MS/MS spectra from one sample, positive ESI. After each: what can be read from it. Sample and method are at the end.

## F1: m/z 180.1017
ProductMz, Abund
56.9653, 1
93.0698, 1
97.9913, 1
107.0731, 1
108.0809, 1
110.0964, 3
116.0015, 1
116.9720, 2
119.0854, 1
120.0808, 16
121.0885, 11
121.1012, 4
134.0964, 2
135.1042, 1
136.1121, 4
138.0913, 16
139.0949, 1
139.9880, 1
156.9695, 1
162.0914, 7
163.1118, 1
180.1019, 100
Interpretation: Ion formula C10H14NO2+; adduct and structure open. tR 308 s.
Assigned peaks: 93.0698 C7H9+; 108.0809 C7H10N+; 110.0964 C7H12N+; 119.0854 C9H11+; 120.0808 C8H10N+; 121.0885 C8H11N+•; 121.1012 C9H13+; 134.0964 C9H12N+; 136.1121 C9H14N+; 138.0913 C8H12NO+; 162.0914 C10H12NO+; 180.1019 precursor

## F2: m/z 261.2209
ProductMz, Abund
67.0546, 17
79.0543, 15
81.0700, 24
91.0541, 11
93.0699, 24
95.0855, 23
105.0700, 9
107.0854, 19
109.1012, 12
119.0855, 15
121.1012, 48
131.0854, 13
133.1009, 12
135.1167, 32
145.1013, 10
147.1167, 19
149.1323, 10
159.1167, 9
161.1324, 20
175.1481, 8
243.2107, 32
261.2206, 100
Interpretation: Ion formula C18H29O+; adduct and structure open. tR 319 s.
Assigned peaks: 67.0546 C5H7+; 79.0543 C6H7+; 81.0700 C6H9+; 91.0541 C7H7+; 93.0699 C7H9+; 95.0855 C7H11+; 105.0700 C8H9+; 107.0854 C8H11+; 109.1012 C8H13+; 119.0855 C9H11+; 121.1012 C9H13+; 131.0854 C10H11+; 133.1009 C10H13+; 135.1167 C10H15+; 145.1013 C11H13+; 147.1167 C11H15+; 149.1323 C11H17+; 159.1167 C12H15+; 161.1324 C12H17+; 175.1481 C13H19+; 243.2107 C18H27+; 261.2206 precursor

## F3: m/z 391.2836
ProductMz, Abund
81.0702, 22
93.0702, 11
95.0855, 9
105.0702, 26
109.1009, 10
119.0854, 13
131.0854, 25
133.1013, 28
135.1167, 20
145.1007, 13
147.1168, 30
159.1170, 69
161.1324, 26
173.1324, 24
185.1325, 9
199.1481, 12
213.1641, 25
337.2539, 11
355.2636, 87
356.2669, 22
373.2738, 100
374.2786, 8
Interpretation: Ion formula C24H39O4+; adduct and structure open. Class: Steroids and steroid derivatives. tR 311 s.
Assigned peaks: 81.0702 C6H9+; 93.0702 C7H9+; 95.0855 C7H11+; 105.0702 C8H9+; 109.1009 C8H13+; 119.0854 C9H11+; 131.0854 C10H11+; 133.1013 C10H13+; 135.1167 C10H15+; 145.1007 C11H13+; 147.1168 C11H15+; 159.1170 C12H15+; 161.1324 C12H17+; 173.1324 C13H17+; 185.1325 C14H17+; 199.1481 C15H19+; 213.1641 C16H21+; 337.2539 C24H33O+; 355.2636 C24H35O2+; 373.2738 C24H37O3+

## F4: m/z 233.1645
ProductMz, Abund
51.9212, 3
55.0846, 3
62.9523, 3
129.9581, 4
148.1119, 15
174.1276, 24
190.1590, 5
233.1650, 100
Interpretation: Ion formula C14H21N2O+; adduct and structure open. tR 324 s.
Assigned peaks: 148.1119 C10H14N+; 174.1276 C12H16N+; 190.1590 C13H20N+; 233.1650 precursor

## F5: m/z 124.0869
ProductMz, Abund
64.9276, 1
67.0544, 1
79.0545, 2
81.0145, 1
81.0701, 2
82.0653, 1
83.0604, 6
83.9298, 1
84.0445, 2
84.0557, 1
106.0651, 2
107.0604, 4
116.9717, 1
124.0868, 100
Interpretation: Ion formula C6H10N3+; adduct and structure open. Class: Diazines. tR 336 s.
Assigned peaks: 67.0544 C5H7+; 82.0653 C5H8N+; 83.0604 C4H7N2+; 84.0557 C3H6N3+; 107.0604 C6H7N2+; 124.0868 precursor

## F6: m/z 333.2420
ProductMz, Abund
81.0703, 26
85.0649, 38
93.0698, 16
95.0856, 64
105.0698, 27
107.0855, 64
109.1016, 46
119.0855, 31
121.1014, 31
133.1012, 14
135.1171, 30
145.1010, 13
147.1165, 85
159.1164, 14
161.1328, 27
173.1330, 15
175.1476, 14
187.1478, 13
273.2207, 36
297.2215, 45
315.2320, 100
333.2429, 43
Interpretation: Likely formula C21H32O3 ([M+H]+, ion C21H33O3+). tR 303 s.
Assigned peaks: 81.0703 C6H9+; 85.0649 C5H9O+; 93.0698 C7H9+; 95.0856 C7H11+; 105.0698 C8H9+; 107.0855 C8H11+; 109.1016 C8H13+; 119.0855 C9H11+; 121.1014 C9H13+; 133.1012 C10H13+; 135.1171 C10H15+; 145.1010 C11H13+; 147.1165 C11H15+; 159.1164 C12H15+; 161.1328 C12H17+; 173.1330 C13H17+; 175.1476 C13H19+; 187.1478 C14H19+; 273.2207 C19H29O+; 297.2215 C21H29O+; 315.2320 C21H31O2+; 333.2429 precursor
Chance of each structure for C21H32O3 [M+H]+: Alfaxalone, CC(=O)C1CCC2C3CCC4CC(O)CCC4(C)C3C(=O)CC12C, p=24%; CC(=O)C1CCC2C3CCC4CCC(O)CC4(C)C3C(=O)CC12C, p=6%; CC(=O)C1CCC2C3CCC4CCCC(O)C4(C)C3C(=O)CC12C, p=5%; CC(=O)C1CCC2C3CCC4CC(O)C(=O)CC4(C)C3CCC12C, p=5%; CC(=O)C1CCC2(C)C(CCC3C4CCC(=O)OC4(C)CCC32)C1 (in silico), p=3%; not listed, p=57%

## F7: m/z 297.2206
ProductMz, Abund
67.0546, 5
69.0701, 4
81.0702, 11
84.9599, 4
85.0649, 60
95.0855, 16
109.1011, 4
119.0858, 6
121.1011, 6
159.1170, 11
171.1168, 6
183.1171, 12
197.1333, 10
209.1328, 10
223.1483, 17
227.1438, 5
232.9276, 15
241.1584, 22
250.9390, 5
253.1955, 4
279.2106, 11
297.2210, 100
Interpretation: Ion formula C21H29O+; adduct and structure open. May be an in-source fragment of F6. tR 303 s.
Assigned peaks: 67.0546 C5H7+; 69.0701 C5H9+; 81.0702 C6H9+; 85.0649 C5H9O+; 95.0855 C7H11+; 109.1011 C8H13+; 119.0858 C9H11+; 121.1011 C9H13+; 159.1170 C12H15+; 171.1168 C13H15+; 183.1171 C14H15+; 197.1333 C15H17+; 209.1328 C16H17+; 223.1483 C17H19+; 227.1438 C16H19O+; 241.1584 C17H21O+; 253.1955 C19H25+; 279.2106 C21H27+; 297.2210 precursor

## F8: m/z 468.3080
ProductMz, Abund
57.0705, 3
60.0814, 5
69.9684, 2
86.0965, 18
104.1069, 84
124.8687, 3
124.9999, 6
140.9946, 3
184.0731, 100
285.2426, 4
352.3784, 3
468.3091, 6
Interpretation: Level 3: LPC 14:0 | C22H46NO7P | [M+H]+. Branching and the place of the chain on the backbone are not determined. tR 338 s.
Assigned peaks: 60.0814 C3H10N+; 86.0965 C5H12N+; 104.1069 C5H14NO+; 124.9999 C2H6O4P+; 184.0731 C5H15NO4P+; 468.3091 precursor

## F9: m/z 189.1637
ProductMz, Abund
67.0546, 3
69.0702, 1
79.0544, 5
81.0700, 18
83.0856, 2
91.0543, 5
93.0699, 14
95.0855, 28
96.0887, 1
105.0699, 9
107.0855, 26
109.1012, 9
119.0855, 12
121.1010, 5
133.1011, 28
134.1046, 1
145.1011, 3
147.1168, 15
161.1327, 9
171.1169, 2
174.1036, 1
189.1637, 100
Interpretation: Ion formula C14H21+; adduct and structure open. tR 307 s.
Assigned peaks: 67.0546 C5H7+; 69.0702 C5H9+; 79.0544 C6H7+; 81.0700 C6H9+; 83.0856 C6H11+; 91.0543 C7H7+; 93.0699 C7H9+; 95.0855 C7H11+; 105.0699 C8H9+; 107.0855 C8H11+; 109.1012 C8H13+; 119.0855 C9H11+; 121.1010 C9H13+; 133.1011 C10H13+; 145.1011 C11H13+; 147.1168 C11H15+; 161.1327 C12H17+; 189.1637 precursor

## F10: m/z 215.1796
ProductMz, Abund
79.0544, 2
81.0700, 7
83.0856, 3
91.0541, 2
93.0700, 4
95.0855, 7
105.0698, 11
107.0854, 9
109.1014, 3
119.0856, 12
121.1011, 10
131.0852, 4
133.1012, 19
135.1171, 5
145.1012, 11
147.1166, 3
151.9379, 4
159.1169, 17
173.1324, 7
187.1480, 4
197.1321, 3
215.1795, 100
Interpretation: Ion formula C16H23+; adduct and structure open. tR 306 s.
Assigned peaks: 79.0544 C6H7+; 81.0700 C6H9+; 83.0856 C6H11+; 91.0541 C7H7+; 93.0700 C7H9+; 95.0855 C7H11+; 105.0698 C8H9+; 107.0854 C8H11+; 109.1014 C8H13+; 119.0856 C9H11+; 121.1011 C9H13+; 131.0852 C10H11+; 133.1012 C10H13+; 135.1171 C10H15+; 145.1012 C11H13+; 147.1166 C11H15+; 159.1169 C12H15+; 173.1324 C13H17+; 187.1480 C14H19+; 215.1795 precursor

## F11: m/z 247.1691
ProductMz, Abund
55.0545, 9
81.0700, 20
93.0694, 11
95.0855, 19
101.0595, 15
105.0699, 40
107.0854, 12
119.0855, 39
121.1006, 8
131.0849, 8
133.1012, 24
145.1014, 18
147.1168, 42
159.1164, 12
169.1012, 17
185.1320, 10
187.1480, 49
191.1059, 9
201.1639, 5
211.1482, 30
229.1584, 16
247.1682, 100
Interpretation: Ion formula C16H23O2+; adduct and structure open. tR 305 s.
Assigned peaks: 55.0545 C4H7+; 81.0700 C6H9+; 93.0694 C7H9+; 95.0855 C7H11+; 101.0595 C5H9O2+; 105.0699 C8H9+; 107.0854 C8H11+; 119.0855 C9H11+; 121.1006 C9H13+; 131.0849 C10H11+; 133.1012 C10H13+; 145.1014 C11H13+; 147.1168 C11H15+; 159.1164 C12H15+; 169.1012 C13H13+; 185.1320 C14H17+; 187.1480 C14H19+; 191.1059 C12H15O2+; 201.1639 C15H21+; 211.1482 C16H19+; 229.1584 C16H21O+; 247.1682 precursor

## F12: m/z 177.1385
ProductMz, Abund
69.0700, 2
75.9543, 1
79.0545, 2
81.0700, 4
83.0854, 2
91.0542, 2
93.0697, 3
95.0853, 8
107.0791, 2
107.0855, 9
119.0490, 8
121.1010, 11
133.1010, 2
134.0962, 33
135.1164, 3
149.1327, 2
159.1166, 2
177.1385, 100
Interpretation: Likely formula C11H16N2 ([M+H]+, ion C11H17N2+). tR 343 s.
Assigned peaks: 69.0700 C5H9+; 79.0545 C6H7+; 81.0700 C6H9+; 83.0854 C6H11+; 91.0542 C7H7+; 93.0697 C7H9+; 95.0853 C7H11+; 107.0855 C8H11+; 121.1010 C9H13+; 133.1010 C10H13+; 134.0962 C9H12N+; 135.1164 C10H15+; 177.1385 precursor
Chance of each structure for C11H16N2 [M+H]+: 1-(3-Methylphenyl)piperazine, Cc1cccc(N2CCNCC2)c1, p=10%; 1-(4-methylphenyl)piperazine, Cc1ccc(N2CCNCC2)cc1, p=6%; Ortho-Methylphenylpiperazine, Cc1ccccc1N1CCNCC1, p=4%; not listed, p=80%

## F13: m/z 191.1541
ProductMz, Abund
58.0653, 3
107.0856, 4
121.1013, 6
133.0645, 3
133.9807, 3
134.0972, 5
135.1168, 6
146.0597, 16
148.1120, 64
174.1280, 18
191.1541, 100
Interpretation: Likely formula C12H18N2 ([M+H]+, ion C12H19N2+). tR 331 s.
Assigned peaks: 58.0653 C3H8N+; 107.0856 C8H11+; 121.1013 C9H13+; 134.0972 C9H12N+; 135.1168 C10H15+; 148.1120 C10H14N+; 174.1280 C12H16N+; 191.1541 precursor

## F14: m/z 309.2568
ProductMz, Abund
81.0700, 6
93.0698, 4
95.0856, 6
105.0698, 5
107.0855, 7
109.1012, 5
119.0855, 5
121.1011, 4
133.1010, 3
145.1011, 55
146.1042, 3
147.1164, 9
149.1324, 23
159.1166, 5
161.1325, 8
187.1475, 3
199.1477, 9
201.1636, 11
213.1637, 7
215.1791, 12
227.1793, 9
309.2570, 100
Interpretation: Ion formula C23H33+; adduct and structure open. Possibly formed in the source. tR 324 s.
Assigned peaks: 81.0700 C6H9+; 93.0698 C7H9+; 95.0856 C7H11+; 105.0698 C8H9+; 107.0855 C8H11+; 109.1012 C8H13+; 119.0855 C9H11+; 121.1011 C9H13+; 133.1010 C10H13+; 145.1011 C11H13+; 147.1164 C11H15+; 149.1324 C11H17+; 159.1166 C12H15+; 161.1325 C12H17+; 187.1475 C14H19+; 199.1477 C15H19+; 201.1636 C15H21+; 213.1637 C16H21+; 215.1791 C16H23+; 227.1793 C17H23+; 309.2570 precursor

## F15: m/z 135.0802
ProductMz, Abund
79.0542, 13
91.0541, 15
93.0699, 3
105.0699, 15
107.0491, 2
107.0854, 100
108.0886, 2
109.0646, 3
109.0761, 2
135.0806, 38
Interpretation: Ion formula C9H11O+; adduct and structure open. Class: Benzene and substituted derivatives. tR 332 s.
Assigned peaks: 79.0542 C6H7+; 91.0541 C7H7+; 105.0699 C8H9+; 107.0854 C8H11+; 135.0806 precursor

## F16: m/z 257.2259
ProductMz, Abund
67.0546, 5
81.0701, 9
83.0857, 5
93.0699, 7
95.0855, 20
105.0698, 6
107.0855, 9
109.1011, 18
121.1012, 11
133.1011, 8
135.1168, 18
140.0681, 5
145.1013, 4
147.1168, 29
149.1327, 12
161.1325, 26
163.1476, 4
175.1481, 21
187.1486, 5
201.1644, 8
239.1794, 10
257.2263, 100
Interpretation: Ion formula C19H29+; adduct and structure open. Class: Steroids and steroid derivatives. tR 308 s.
Assigned peaks: 67.0546 C5H7+; 81.0701 C6H9+; 83.0857 C6H11+; 93.0699 C7H9+; 95.0855 C7H11+; 105.0698 C8H9+; 107.0855 C8H11+; 109.1011 C8H13+; 121.1012 C9H13+; 133.1011 C10H13+; 135.1168 C10H15+; 145.1013 C11H13+; 147.1168 C11H15+; 149.1327 C11H17+; 161.1325 C12H17+; 163.1476 C12H19+; 175.1481 C13H19+; 187.1486 C14H19+; 201.1644 C15H21+; 257.2263 precursor
Chance of each structure: Androstane-3,17-diol, CC12CCC3C(CCC4CC(O)CCC43C)C1CCC2O as [M+H-2H2O]+, p=14%; CC12CCCC1C1CC=C3CC(O)CCC3(C)C1CC2 as [M+H-H2O]+, p=9%; CC12CCCC=C1CCC1C2CCC2(C)C(O)CCC12 as [M+H-H2O]+, p=9%; not listed, p=68%

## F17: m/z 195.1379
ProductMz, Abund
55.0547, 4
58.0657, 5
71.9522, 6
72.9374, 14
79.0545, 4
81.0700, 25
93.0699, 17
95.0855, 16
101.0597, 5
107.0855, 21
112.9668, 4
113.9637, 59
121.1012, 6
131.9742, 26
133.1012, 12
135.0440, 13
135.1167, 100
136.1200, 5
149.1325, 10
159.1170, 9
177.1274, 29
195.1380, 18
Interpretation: Likely formula C12H18O2 ([M+H]+, ion C12H19O2+). Class: Lactones. tR 307 s.
Assigned peaks: 55.0547 C4H7+; 79.0545 C6H7+; 81.0700 C6H9+; 93.0699 C7H9+; 95.0855 C7H11+; 101.0597 C5H9O2+; 107.0855 C8H11+; 121.1012 C9H13+; 133.1012 C10H13+; 135.1167 C10H15+; 149.1325 C11H17+; 159.1170 C12H15+; 177.1274 C12H17O+; 195.1380 precursor

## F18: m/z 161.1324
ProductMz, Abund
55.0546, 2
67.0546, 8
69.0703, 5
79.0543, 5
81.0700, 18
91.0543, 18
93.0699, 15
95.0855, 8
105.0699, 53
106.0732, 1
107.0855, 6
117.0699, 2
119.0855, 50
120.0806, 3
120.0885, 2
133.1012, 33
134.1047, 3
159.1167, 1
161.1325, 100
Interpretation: Ion formula C12H17+; adduct and structure open. tR 310 s.
Assigned peaks: 55.0546 C4H7+; 67.0546 C5H7+; 69.0703 C5H9+; 79.0543 C6H7+; 81.0700 C6H9+; 91.0543 C7H7+; 93.0699 C7H9+; 95.0855 C7H11+; 105.0699 C8H9+; 107.0855 C8H11+; 117.0699 C9H9+; 119.0855 C9H11+; 133.1012 C10H13+; 161.1325 precursor

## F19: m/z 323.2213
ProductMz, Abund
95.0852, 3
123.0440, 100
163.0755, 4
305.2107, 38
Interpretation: Likely formula C19H30O4 ([M+H]+, ion C19H31O4+). tR 342 s.
Assigned peaks: 123.0440 C7H7O2+; 305.2107 C19H29O3+
Chance of each structure for C19H30O4 [M+H]+: O=C(O)CCCCCCCCCCCCc1cc(O)cc(O)c1 (in silico), p=17%; not listed, p=83%

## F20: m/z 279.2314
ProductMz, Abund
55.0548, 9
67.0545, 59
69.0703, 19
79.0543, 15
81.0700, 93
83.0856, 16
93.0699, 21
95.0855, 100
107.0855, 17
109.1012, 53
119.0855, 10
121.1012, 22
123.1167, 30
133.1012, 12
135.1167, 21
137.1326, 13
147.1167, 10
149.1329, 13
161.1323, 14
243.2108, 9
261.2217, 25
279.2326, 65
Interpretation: Ion formula C18H31O2+; adduct and structure open. Class: Fatty Acyls. tR 318 s.
Assigned peaks: 55.0548 C4H7+; 67.0545 C5H7+; 69.0703 C5H9+; 79.0543 C6H7+; 81.0700 C6H9+; 83.0856 C6H11+; 93.0699 C7H9+; 95.0855 C7H11+; 107.0855 C8H11+; 109.1012 C8H13+; 119.0855 C9H11+; 121.1012 C9H13+; 123.1167 C9H15+; 133.1012 C10H13+; 135.1167 C10H15+; 137.1326 C10H17+; 147.1167 C11H15+; 149.1329 C11H17+; 161.1323 C12H17+; 243.2108 C18H27+; 261.2217 C18H29O+; 279.2326 precursor

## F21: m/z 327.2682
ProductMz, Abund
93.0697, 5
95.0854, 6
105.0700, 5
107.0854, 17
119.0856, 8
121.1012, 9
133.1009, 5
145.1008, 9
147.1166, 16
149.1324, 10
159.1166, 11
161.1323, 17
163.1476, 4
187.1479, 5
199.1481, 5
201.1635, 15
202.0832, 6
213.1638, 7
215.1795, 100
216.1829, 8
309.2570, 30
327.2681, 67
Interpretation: Ion formula C23H35O+; adduct and structure open. Class: Steroids and steroid derivatives. tR 308 s.
Assigned peaks: 93.0697 C7H9+; 95.0854 C7H11+; 105.0700 C8H9+; 107.0854 C8H11+; 119.0856 C9H11+; 121.1012 C9H13+; 133.1009 C10H13+; 145.1008 C11H13+; 147.1166 C11H15+; 149.1324 C11H17+; 159.1166 C12H15+; 161.1323 C12H17+; 163.1476 C12H19+; 187.1479 C14H19+; 199.1481 C15H19+; 201.1635 C15H21+; 213.1638 C16H21+; 215.1795 C16H23+; 309.2570 C23H33+; 327.2681 precursor

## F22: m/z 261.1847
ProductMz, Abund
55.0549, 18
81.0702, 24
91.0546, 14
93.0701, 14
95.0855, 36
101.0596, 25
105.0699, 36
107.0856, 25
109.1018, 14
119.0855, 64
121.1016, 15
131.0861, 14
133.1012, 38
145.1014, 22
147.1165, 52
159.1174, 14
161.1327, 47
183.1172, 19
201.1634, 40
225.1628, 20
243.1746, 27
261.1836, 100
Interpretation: Ion formula C17H25O2+; adduct and structure open. tR 306 s.
Assigned peaks: 55.0549 C4H7+; 81.0702 C6H9+; 91.0546 C7H7+; 93.0701 C7H9+; 95.0855 C7H11+; 101.0596 C5H9O2+; 105.0699 C8H9+; 107.0856 C8H11+; 109.1018 C8H13+; 119.0855 C9H11+; 121.1016 C9H13+; 131.0861 C10H11+; 133.1012 C10H13+; 145.1014 C11H13+; 147.1165 C11H15+; 159.1174 C12H15+; 161.1327 C12H17+; 183.1172 C14H15+; 201.1634 C15H21+; 225.1628 C17H21+; 243.1746 C17H23O+; 261.1836 precursor

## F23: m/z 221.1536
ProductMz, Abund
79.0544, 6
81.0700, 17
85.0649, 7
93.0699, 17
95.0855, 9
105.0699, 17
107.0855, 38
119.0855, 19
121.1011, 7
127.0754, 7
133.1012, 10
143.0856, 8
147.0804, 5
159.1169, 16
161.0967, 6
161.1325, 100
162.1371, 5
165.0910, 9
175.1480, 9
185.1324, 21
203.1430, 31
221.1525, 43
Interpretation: Ion formula C14H21O2+; adduct and structure open. tR 309 s.
Assigned peaks: 79.0544 C6H7+; 81.0700 C6H9+; 85.0649 C5H9O+; 93.0699 C7H9+; 95.0855 C7H11+; 105.0699 C8H9+; 107.0855 C8H11+; 119.0855 C9H11+; 121.1011 C9H13+; 127.0754 C7H11O2+; 133.1012 C10H13+; 143.0856 C11H11+; 147.0804 C10H11O+; 159.1169 C12H15+; 161.0967 C11H13O+; 161.1325 C12H17+; 165.0910 C10H13O2+; 175.1480 C13H19+; 185.1324 C14H17+; 203.1430 C14H19O+; 221.1525 precursor

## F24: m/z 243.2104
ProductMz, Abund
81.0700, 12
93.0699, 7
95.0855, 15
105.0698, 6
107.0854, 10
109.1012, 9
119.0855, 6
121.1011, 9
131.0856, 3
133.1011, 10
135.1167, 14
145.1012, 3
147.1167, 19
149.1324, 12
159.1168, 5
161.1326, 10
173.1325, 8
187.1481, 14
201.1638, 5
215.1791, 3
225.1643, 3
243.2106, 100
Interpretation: Ion formula C18H27+; adduct and structure open. tR 307 s.
Assigned peaks: 81.0700 C6H9+; 93.0699 C7H9+; 95.0855 C7H11+; 105.0698 C8H9+; 107.0854 C8H11+; 109.1012 C8H13+; 119.0855 C9H11+; 121.1011 C9H13+; 131.0856 C10H11+; 133.1011 C10H13+; 135.1167 C10H15+; 145.1012 C11H13+; 147.1167 C11H15+; 149.1324 C11H17+; 159.1168 C12H15+; 161.1326 C12H17+; 173.1325 C13H17+; 187.1481 C14H19+; 201.1638 C15H21+; 215.1791 C16H23+; 243.2106 precursor

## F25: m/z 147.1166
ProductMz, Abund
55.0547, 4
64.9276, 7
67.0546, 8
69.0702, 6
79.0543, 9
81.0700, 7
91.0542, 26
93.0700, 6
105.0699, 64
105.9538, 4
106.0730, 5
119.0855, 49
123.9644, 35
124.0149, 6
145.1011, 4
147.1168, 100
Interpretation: Ion formula C11H15+; adduct and structure open. tR 305 s.
Assigned peaks: 55.0547 C4H7+; 67.0546 C5H7+; 69.0702 C5H9+; 79.0543 C6H7+; 81.0700 C6H9+; 91.0542 C7H7+; 93.0700 C7H9+; 105.0699 C8H9+; 119.0855 C9H11+; 147.1168 precursor

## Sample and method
Sample origin: Rattus
Acquired on: Q Exactive
Preparation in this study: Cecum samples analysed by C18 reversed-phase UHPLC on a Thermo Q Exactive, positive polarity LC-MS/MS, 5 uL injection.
Material: cecum
Method: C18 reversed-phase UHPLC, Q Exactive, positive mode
Title: SEED - Rat Cecum
